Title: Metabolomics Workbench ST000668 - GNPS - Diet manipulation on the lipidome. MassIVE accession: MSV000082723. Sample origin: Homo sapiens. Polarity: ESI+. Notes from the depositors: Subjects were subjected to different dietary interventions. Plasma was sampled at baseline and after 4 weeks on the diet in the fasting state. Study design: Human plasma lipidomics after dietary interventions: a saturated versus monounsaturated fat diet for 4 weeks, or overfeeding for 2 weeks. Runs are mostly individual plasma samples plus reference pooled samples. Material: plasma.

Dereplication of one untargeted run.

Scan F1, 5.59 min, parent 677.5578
  677.5556 100 C37H78N2O6P+ precursor
  617.1754 4
  447.3469 12
  429.3746 2
  307.1909 1
  289.1816 1
  209.0801 1
  186.0759 1
  185.0764 2
  184.0731 61 C5H15NO4P+
  167.0338 1
  165.0902 2
  149.0233 5 C8H5O3+
  124.9984 1
Identity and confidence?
SM 32:0;O2, C37H77N2O6P, [M+H]+; sphingomyelin by its class-specific fragments.

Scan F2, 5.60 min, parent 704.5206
  704.5229 100 C38H75NO8P+ precursor
  677.5557 17
  617.1785 1
  447.3450 1
  186.0777 1
  185.0757 1
  184.0731 35 C5H15NO4P+
Which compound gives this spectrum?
[M+H]+ of PC 30:1, C38H74NO8P (rule-based lipid annotation).

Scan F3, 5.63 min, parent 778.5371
  778.5371 100 C44H77NO8P+ precursor
  774.5620 79
  766.5369 14
  754.5352 26
  711.5374 12
  691.5596 3
  652.4697 4 C37H67NO6P+ (C7H10O2 lost)
  528.4761 2
  184.0738 42 C5H15NO4P+
Identity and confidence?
phosphatidylcholine; PC 36:6; C44H76NO8P; [M+H]+.

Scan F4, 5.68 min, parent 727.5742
  727.5706 100 C41H80N2O6P+ precursor
  725.2378 1
  721.5764 17
  709.5621 1
  668.4350 1
  184.0735 43 C5H15NO4P+
Annotation?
[M+H]+ of SM 36:3;O2, C41H79N2O6P (rule-based lipid annotation).

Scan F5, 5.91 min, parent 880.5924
  880.5834 10 C45H87NO13P+ precursor
  863.6239 3
  863.5623 5 C45H84O13P+ (NH3 lost)
  845.6153 2
  830.5674 100
  603.5324 38 C39H71O4+
  521.5092 2
  184.0723 12
Identity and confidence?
Fragments are those of a phosphatidylinositol. Mass fits PI 36:2, C45H83O13P, as [M+NH4]+.

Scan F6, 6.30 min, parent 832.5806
  832.5811 100 C48H83NO8P+ precursor
  829.9177 1
  828.5487 11
  806.5656 3 C46H81NO8P+ (C2H2 lost)
  769.4750 2
  645.4817 2 C36H70O7P+ (C12H13NO lost)
  184.0729 17 C5H15NO4P+
What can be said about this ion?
phosphatidylcholine; PC 40:7; C48H82NO8P; [M+H]+.

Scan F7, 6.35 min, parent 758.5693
  758.5610 100 C42H81NO8P+ precursor
  756.1396 12
  575.4996 2 C37H67O4+ (C5H14NO4P lost)
  502.3259 2 C26H49NO6P+
  496.3372 4 C24H51NO7P+
  478.3275 1
  185.1662 3
  185.0637 4
  184.9582 4
  184.8576 5
  184.0723 38 C5H15NO4P+
  124.9997 4 C2H6O4P+
  86.0975 2 C5H12N+
What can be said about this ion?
[M+H]+ of PC 34:2, C42H80NO8P (rule-based lipid annotation).

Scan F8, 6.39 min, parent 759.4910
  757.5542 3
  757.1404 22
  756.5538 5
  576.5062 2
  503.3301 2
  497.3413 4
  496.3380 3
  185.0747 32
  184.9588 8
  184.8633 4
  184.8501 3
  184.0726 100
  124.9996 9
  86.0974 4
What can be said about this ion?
Not annotated.
